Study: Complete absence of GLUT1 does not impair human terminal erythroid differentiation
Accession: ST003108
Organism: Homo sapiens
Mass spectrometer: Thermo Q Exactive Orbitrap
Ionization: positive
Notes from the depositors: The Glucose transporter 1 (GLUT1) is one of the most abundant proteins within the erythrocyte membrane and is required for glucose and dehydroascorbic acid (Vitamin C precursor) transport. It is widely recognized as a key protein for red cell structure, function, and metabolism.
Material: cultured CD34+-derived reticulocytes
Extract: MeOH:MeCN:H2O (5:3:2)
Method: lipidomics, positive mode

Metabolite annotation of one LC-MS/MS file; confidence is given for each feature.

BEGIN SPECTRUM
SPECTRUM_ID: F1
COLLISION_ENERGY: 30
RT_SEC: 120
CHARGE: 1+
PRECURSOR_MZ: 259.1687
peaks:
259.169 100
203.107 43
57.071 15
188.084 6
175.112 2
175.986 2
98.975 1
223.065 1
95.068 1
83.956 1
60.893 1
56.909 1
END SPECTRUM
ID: Ion formula C17H23O2+; adduct and structure open. May be an in-source fragment.
Peaks: 57.071: C4H9+; 175.112: C12H15O+ (loss of C5H8O); 188.084: C12H12O2+•; 203.107: C13H15O2+ (loss of C4H8); 259.169: C17H23O2+ (precursor)

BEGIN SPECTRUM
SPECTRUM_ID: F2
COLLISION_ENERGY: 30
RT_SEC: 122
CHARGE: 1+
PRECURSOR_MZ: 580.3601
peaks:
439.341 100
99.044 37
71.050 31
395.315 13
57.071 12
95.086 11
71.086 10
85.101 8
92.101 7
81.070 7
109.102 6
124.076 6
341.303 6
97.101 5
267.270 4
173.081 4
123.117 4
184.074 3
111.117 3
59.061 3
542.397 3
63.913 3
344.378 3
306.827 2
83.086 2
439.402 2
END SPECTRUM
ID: Ion formula C28H55NO9P+; adduct and structure open. Class: Glycerophospholipids.
Peaks: 57.071: C4H9+; 71.050: C4H7O+; 71.086: C5H11+; 81.070: C6H9+; 85.101: C6H13+; 95.086: C7H11+; 97.101: C7H13+; 99.044: C5H7O2+; 109.102: C8H13+; 124.076: C7H10NO+; 267.270: C18H35O+; 395.315: C24H43O4+ (loss of C4H12NO5P); 439.341: C26H47O5+ (loss of C2H8NO4P)

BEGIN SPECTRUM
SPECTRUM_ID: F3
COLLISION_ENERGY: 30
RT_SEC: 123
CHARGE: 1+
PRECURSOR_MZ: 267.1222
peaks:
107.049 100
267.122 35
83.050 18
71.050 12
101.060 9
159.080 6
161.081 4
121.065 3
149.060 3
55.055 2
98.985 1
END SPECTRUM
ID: Level 3: related to the [M+H-H2O]+ ion of Phomopsolid B, CC=C(C)C(=O)OC1C=CC(=O)OC1C=CC(O)C(C)O, with -C (-12.0000 Da). That gives C14H19O5+. The formula is firmer than the structure.
Peaks: 55.055: C4H7+; 71.050: C4H7O+ (loss of C10H12O4); 83.050: C5H7O+ (loss of C9H12O4); 101.060: C5H9O2+ (loss of C9H10O3); 107.049: C7H7O+ (loss of C7H12O4); 121.065: C8H9O+ (loss of C6H10O4); 149.060: C9H9O2+ (loss of C5H10O3); 267.122: C14H19O5+ (precursor)

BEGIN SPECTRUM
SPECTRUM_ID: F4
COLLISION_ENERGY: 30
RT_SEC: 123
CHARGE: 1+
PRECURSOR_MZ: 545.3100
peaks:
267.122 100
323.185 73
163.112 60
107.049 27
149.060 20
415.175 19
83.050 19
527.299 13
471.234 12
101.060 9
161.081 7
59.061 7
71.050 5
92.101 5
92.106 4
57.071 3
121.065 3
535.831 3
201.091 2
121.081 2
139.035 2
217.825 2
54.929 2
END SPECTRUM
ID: Ion formula C31H45O8+; adduct and structure open. Class: Benzene and substituted derivatives.
Peaks: 71.050: C4H7O+; 83.050: C5H7O+; 101.060: C5H9O2+; 107.049: C7H7O+; 149.060: C9H9O2+; 161.081: C7H13O4+; 163.112: C11H15O+; 267.122: C14H19O5+; 323.185: C18H27O5+; 415.175: C23H27O7+ (loss of C8H18O)

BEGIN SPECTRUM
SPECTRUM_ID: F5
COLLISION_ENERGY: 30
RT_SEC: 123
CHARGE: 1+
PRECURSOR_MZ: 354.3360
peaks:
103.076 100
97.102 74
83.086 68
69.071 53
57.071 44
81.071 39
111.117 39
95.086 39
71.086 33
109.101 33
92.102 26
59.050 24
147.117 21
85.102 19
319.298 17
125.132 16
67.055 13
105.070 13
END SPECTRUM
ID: Ion formula C22H44NO2+; adduct and structure open.
Peaks: 57.071: C4H9+; 59.050: C3H7O+; 67.055: C5H7+; 69.071: C5H9+; 71.086: C5H11+; 81.071: C6H9+; 83.086: C6H11+; 85.102: C6H13+; 95.086: C7H11+; 97.102: C7H13+; 103.076: C5H11O2+; 105.070: C8H9+; 109.101: C8H13+; 111.117: C8H15+; 125.132: C9H17+; 147.117: C11H15+

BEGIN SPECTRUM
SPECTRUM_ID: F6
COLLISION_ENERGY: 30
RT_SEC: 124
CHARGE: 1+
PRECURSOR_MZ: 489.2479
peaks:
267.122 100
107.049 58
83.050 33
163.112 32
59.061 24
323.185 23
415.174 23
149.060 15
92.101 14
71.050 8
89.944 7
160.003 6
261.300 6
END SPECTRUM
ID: Ion C27H37O8+, likely [M+H]+ of C27H36O8; structure open.
Possible structures for C27H36O8 [M+H]+ (probability): CC(C)(C)c1cc(CCC(=O)OCC(CO)(CO)COC(=O)CCc2ccc(O)cc2)ccc1O (in silico) 0.19; something else 0.81
Peaks: 71.050: C4H7O+; 83.050: C5H7O+; 107.049: C7H7O+; 149.060: C9H9O2+; 163.112: C11H15O+; 267.122: C14H19O5+

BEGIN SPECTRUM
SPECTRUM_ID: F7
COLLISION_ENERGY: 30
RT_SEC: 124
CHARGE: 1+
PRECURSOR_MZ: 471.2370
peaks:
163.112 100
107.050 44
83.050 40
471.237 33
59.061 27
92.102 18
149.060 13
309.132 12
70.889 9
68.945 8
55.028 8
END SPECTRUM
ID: Ion formula C27H35O7+; adduct and structure open. This ion alone may not settle the call.
Peaks: 83.050: C5H7O+; 107.050: C7H7O+; 149.060: C9H9O2+; 163.112: C11H15O+; 471.237: C27H35O7+ (precursor)

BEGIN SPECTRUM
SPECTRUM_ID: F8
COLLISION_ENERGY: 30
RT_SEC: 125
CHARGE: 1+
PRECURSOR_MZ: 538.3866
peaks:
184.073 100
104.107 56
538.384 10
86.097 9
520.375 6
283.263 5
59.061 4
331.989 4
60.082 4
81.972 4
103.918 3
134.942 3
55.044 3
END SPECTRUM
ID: [M+H]+ of LPC 19:0, C27H56NO7P (rule-based lipid annotation).
Peaks: 86.097: C5H12N+; 104.107: C5H14NO+; 184.073: C5H15NO4P+; 538.384: C27H57NO7P+ (precursor)
